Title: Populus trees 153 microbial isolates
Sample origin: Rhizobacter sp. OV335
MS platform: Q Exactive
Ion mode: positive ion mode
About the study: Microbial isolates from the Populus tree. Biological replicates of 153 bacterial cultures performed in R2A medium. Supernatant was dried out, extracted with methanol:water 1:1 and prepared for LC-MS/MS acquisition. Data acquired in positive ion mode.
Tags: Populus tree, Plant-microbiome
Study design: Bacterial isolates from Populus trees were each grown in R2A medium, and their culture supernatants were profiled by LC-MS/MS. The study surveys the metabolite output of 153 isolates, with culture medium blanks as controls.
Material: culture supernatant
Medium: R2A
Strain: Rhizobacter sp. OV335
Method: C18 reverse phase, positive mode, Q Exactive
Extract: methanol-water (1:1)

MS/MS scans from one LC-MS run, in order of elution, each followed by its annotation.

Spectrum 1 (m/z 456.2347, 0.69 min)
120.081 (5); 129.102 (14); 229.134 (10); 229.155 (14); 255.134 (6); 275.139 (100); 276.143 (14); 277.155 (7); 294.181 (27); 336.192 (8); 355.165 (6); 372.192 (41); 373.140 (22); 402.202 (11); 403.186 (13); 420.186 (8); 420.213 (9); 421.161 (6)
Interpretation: Ion C21H34N3O8+, likely [M+H]+ of C21H33N3O8; structure open. Confidence 0.98.
Peak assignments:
- 229.134 = C14H17N2O+
- 229.155 = C11H21N2O3+
- 255.134 = C12H19N2O4+
- 275.139 = C15H19N2O3+
- 277.155 = C15H21N2O3+
- 294.181 = C15H24N3O3+
- 336.192 = C17H26N3O4+
- 355.165 = C20H23N2O4+
- 372.192 = C20H26N3O4+ (CH8O4 lost)
- 402.202 = C21H28N3O5+ (3 H2O lost)
- 403.186 = C21H27N2O6+ (2 H2O + NH3 lost)
- 420.213 = C21H30N3O6+ (2 H2O lost)

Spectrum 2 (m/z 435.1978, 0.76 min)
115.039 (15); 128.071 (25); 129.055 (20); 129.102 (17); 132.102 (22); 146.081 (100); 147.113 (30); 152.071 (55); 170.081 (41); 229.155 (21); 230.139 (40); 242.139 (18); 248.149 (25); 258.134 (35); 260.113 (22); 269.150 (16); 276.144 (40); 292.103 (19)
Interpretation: Ion C18H31N2O10+, likely [M+H]+ of C18H30N2O10; structure open. Confidence 0.85.
Peak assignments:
- 115.039 = C5H7O3+
- 128.071 = C6H10NO2+
- 129.055 = C6H9O3+
- 132.102 = C6H14NO2+
- 146.081 = C6H12NO3+
- 147.113 = C6H15N2O2+
- 152.071 = C8H10NO2+
- 170.081 = C8H12NO3+
- 229.155 = C11H21N2O3+
- 230.139 = C11H20NO4+
- 242.139 = C12H20NO4+
- 248.149 = C11H22NO5+
- 258.134 = C12H20NO5+
- 260.113 = C11H18NO6+
- 269.150 = C13H21N2O4+
- 276.144 = C12H22NO6+
- 292.103 = C11H18NO8+

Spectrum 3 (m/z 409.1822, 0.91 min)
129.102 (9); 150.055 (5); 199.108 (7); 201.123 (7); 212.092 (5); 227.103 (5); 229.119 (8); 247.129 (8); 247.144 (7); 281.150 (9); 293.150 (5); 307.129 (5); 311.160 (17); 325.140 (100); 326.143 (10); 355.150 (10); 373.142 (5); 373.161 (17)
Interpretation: Ion C16H29N2O10+, likely [M+H]+ of C16H28N2O10; structure open. Confidence 0.76.
Peak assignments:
- 150.055 = C8H8NO2+
- 199.108 = C9H15N2O3+
- 201.123 = C9H17N2O3+
- 212.092 = C10H14NO4+
- 227.103 = C10H15N2O4+
- 229.119 = C10H17N2O4+
- 247.129 = C10H19N2O5+
- 247.144 = C14H19N2O2+
- 281.150 = C14H21N2O4+
- 293.150 = C15H21N2O4+
- 307.129 = C15H19N2O5+
- 311.160 = C15H23N2O5+ (CH6O5 lost)
- 325.140 = C15H21N2O6+ (CH8O4 lost)
- 355.150 = C16H23N2O7+ (3 H2O lost)
- 373.161 = C16H25N2O8+ (2 H2O lost)

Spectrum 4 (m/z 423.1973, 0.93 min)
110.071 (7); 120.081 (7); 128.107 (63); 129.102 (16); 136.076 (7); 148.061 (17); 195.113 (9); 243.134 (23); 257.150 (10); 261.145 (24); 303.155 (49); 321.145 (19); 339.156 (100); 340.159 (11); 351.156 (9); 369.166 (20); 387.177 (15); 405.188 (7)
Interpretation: Ion C17H31N2O10+, likely [M+H]+ of C17H30N2O10; structure open. Confidence 0.86.
Peak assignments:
- 128.107 = C7H14NO+
- 136.076 = C8H10NO+
- 148.061 = C5H10NO4+
- 195.113 = C10H15N2O2+
- 243.134 = C11H19N2O4+
- 257.150 = C12H21N2O4+
- 261.145 = C11H21N2O5+
- 303.155 = C13H23N2O6+
- 321.145 = C16H21N2O5+
- 339.156 = C16H23N2O6+ (CH8O4 lost)
- 351.156 = C17H23N2O6+ (H8O4 lost)
- 369.166 = C17H25N2O7+ (3 H2O lost)
- 387.177 = C17H27N2O8+ (2 H2O lost)
- 405.188 = C17H29N2O9+ (H2O lost)

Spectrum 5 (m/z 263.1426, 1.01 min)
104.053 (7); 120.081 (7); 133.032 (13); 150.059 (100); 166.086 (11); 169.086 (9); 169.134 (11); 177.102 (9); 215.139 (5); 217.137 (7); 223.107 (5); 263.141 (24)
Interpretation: The ion is C11H23N2O3S+. Confidence 1.00.
Peak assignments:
- 104.053 = C4H10NS+
- 133.032 = C5H9O2S+
- 150.059 = C5H12NO2S+
- 166.086 = C9H12NO2+ (C2H11NOS lost)
- 169.086 = C9H13O3+ (C2H10N2S lost)
- 169.134 = C9H17N2O+ (C2H6O2S lost)
- 177.102 = C10H13N2O+ (CH10O2S lost)
- 215.139 = C10H19N2O3+ (CH4S lost)
- 217.137 = C10H21N2OS+ (CH2O2 lost)
- 263.141 = precursor
